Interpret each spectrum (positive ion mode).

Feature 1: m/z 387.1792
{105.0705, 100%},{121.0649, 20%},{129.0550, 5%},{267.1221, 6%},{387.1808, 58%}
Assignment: C22H27O6+; most likely C22H26O6 as [M+H]+. No structure assigned. (p = 0.90). Retention time: 38 s.
Assigned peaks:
- 105.0705 C8H9+
- 121.0649 C8H9O+
- 129.0550 C6H9O3+
- 267.1221 C14H19O5+
- 387.1808 C22H27O6+ (precursor)
Possible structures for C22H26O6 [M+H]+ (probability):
- Cc1ccc(C2OC3COC(c4ccc(C)cc4)OC3C(C(O)CO)O2)cc1 (51%)
- Cc1ccc(C2OCC(C3OC(c4ccc(C)cc4)OC3C(O)CO)O2)cc1 (5%)
- Cc1ccc(C2OCC(C(O)C(O)C3COC(c4ccc(C)cc4)O3)O2)cc1 (4%)
- not listed (40%)

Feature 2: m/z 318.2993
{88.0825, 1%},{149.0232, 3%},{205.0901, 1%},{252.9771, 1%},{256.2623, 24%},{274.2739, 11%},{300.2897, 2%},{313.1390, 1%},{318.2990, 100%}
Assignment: Ion formula C18H40NO3+; adduct and structure open. (p = 1.00). Retention time: 65 s.
Assigned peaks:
- 256.2623 C16H34NO+ loss of C2H6O2
- 274.2739 C16H36NO2+ loss of C2H4O
- 300.2897 C18H38NO2+ loss of H2O
- 318.2990 C18H40NO3+ (precursor)

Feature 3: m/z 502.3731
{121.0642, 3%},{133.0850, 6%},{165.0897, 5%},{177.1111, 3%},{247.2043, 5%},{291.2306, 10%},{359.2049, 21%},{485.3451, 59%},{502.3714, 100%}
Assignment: C27H52NO7+; most likely C27H48O7 as [M+NH4]+. No structure assigned. Class: Benzene and substituted derivatives. (p = 0.90). Retention time: 92 s.
Assigned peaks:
- 121.0642 C8H9O+
- 165.0897 C10H13O2+
- 247.2043 C17H27O+
- 359.2049 C18H31O7+
- 485.3451 C27H49O7+ loss of NH3
- 502.3714 C27H52NO7+ (precursor)
Possible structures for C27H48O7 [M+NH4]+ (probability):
- CCCCCCC(C)(C)c1ccc(OCCOCCOCCOCCOCCOCCO)cc1 (13%)
- CCCCCCCCCc1ccc(OCCOCCOCCOCCOCCOCCO)cc1 (12%)
- not listed (75%)

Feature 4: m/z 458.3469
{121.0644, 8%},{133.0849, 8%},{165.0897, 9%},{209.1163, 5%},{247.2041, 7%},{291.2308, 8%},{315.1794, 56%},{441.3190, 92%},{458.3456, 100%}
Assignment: C25H48NO6+; most likely C25H44O6 as [M+NH4]+. No structure assigned. Class: Benzene and substituted derivatives. (p = 0.99). Retention time: 95 s.
Assigned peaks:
- 121.0644 C8H9O+
- 165.0897 C10H13O2+
- 209.1163 C12H17O3+
- 247.2041 C17H27O+
- 315.1794 C16H27O6+
- 441.3190 C25H45O6+ loss of NH3
- 458.3456 C25H48NO6+ (precursor)
Possible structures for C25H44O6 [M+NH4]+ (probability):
- CCCCCCC(C)(C)c1ccc(OCCOCCOCCOCCOCCO)cc1 (50%)
- CCCCCCCCCc1ccc(OCCOCCOCCOCCOCCO)cc1 (6%)
- CCC(C)CCC(CC)c1ccc(OCCOCCOCCOCCOCCO)cc1 (4%)
- CCCCCC(C)(CC)c1ccc(OCCOCCOCCOCCOCCO)cc1 (4%)
- not listed (36%)

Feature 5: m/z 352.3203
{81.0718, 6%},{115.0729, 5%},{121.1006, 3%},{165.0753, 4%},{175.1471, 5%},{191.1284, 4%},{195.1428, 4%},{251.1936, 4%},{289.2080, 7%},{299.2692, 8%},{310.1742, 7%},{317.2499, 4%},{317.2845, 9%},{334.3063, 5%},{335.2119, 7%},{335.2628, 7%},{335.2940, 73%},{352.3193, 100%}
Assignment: Ion formula C22H42NO2+; adduct and structure open. (p = 0.98). Retention time: 140 s.
Assigned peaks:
- 121.1006 C9H13+
- 175.1471 C13H19+
- 317.2845 C22H37O+ loss of H2O + NH3
- 335.2940 C22H39O2+ loss of NH3
- 352.3193 C22H42NO2+ (precursor)

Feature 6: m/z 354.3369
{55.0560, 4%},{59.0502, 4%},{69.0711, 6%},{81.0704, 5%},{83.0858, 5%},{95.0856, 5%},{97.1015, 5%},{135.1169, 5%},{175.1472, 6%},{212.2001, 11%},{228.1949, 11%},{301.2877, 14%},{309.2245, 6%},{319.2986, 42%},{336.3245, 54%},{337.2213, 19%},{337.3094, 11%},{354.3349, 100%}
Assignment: Ion formula C22H44NO2+; adduct and structure open. (p = 1.00). Retention time: 160 s.
Assigned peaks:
- 81.0704 C6H9+
- 83.0858 C6H11+
- 95.0856 C7H11+
- 97.1015 C7H13+
- 135.1169 C10H15+
- 175.1472 C13H19+
- 212.2001 C13H26NO+
- 228.1949 C13H26NO2+
- 301.2877 C22H37+ loss of 2 H2O + NH3
- 319.2986 C22H39O+ loss of H2O + NH3
- 336.3245 C22H42NO+ loss of H2O
- 337.3094 C22H41O2+ loss of NH3
- 354.3349 C22H44NO2+ (precursor)

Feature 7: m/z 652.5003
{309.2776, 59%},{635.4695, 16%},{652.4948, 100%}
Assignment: C34H70NO10+; most likely C34H66O10 as [M+NH4]+. No structure assigned. (p = 0.99). Retention time: 176 s.
Assigned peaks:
- 309.2776 C20H37O2+
- 635.4695 C34H67O10+ loss of NH3
- 652.4948 C34H70NO10+ (precursor)
Possible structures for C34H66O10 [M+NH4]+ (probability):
- CCCCCCCCC=CCCCCCCCC(=O)OCCOCCOCCOCCOCCOCCOCCOCCO (46%)
- not listed (54%)

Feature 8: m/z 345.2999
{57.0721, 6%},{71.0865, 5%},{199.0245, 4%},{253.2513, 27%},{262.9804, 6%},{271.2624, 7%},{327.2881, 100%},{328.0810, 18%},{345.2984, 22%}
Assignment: Ion formula C20H41O4+; adduct and structure open. Class: Glycerolipids. (p = 1.00). Retention time: 191 s.
Assigned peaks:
- 253.2513 C17H33O+ loss of C3H8O3
- 271.2624 C17H35O2+ loss of C3H6O2
- 327.2881 C20H39O3+ loss of H2O
- 345.2984 C20H41O4+ (precursor)

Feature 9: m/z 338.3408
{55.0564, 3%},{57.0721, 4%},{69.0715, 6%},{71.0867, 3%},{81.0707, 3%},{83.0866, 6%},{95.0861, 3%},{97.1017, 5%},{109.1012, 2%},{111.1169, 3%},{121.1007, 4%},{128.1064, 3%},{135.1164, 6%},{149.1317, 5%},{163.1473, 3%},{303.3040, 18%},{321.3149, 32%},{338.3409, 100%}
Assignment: Ion formula C22H44NO+; adduct and structure open. Class: Fatty Acyls. (p = 1.00). Retention time: 273 s.
Assigned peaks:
- 81.0707 C6H9+
- 95.0861 C7H11+
- 97.1017 C7H13+
- 109.1012 C8H13+
- 111.1169 C8H15+
- 121.1007 C9H13+
- 128.1064 C7H14NO+
- 135.1164 C10H15+
- 149.1317 C11H17+
- 163.1473 C12H19+
- 303.3040 C22H39+ loss of H2O + NH3
- 321.3149 C22H41O+ loss of NH3
- 338.3409 C22H44NO+ (precursor)

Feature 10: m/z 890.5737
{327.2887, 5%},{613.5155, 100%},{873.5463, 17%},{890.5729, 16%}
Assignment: C46H85NO13P+; most likely C46H81O13P as [M+NH4]+. No structure assigned. Class: Glycerophospholipids. (p = 0.99). Retention time: 333 s.
Assigned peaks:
- 327.2887 C20H39O3+
- 613.5155 C40H69O4+
- 873.5463 C46H82O13P+ loss of NH3
- 890.5729 C46H85NO13P+ (precursor)

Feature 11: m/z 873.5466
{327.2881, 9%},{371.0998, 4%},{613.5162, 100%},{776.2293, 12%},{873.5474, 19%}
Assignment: C46H82O13P+; most likely C46H81O13P as [M+H]+. No structure assigned. Class: Glycerophospholipids. (p = 0.90). Retention time: 334 s.
Assigned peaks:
- 327.2881 C20H39O3+
- 613.5162 C40H69O4+
- 873.5474 C46H82O13P+ (precursor)

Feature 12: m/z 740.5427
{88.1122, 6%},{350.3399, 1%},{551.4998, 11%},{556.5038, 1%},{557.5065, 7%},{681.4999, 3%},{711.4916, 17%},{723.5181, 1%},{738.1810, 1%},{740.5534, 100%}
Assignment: The ion is best explained as C38H79NO10P+. Retention time: 348 s.
Assigned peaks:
- 88.1122 C5H14N+
- 350.3399 C23H44NO+
- 551.4998 C35H67O4+
- 557.5065 C34H70O3P+
- 723.5181 C38H76O10P+ loss of NH3

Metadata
Preparation in this study: Plasma from 10-month-old offspring analysed by untargeted QTOF LC-MS; pooled plasma, experiment pool and lipid standard runs included.
Run type: standard
Material: lipid standards
Dataset: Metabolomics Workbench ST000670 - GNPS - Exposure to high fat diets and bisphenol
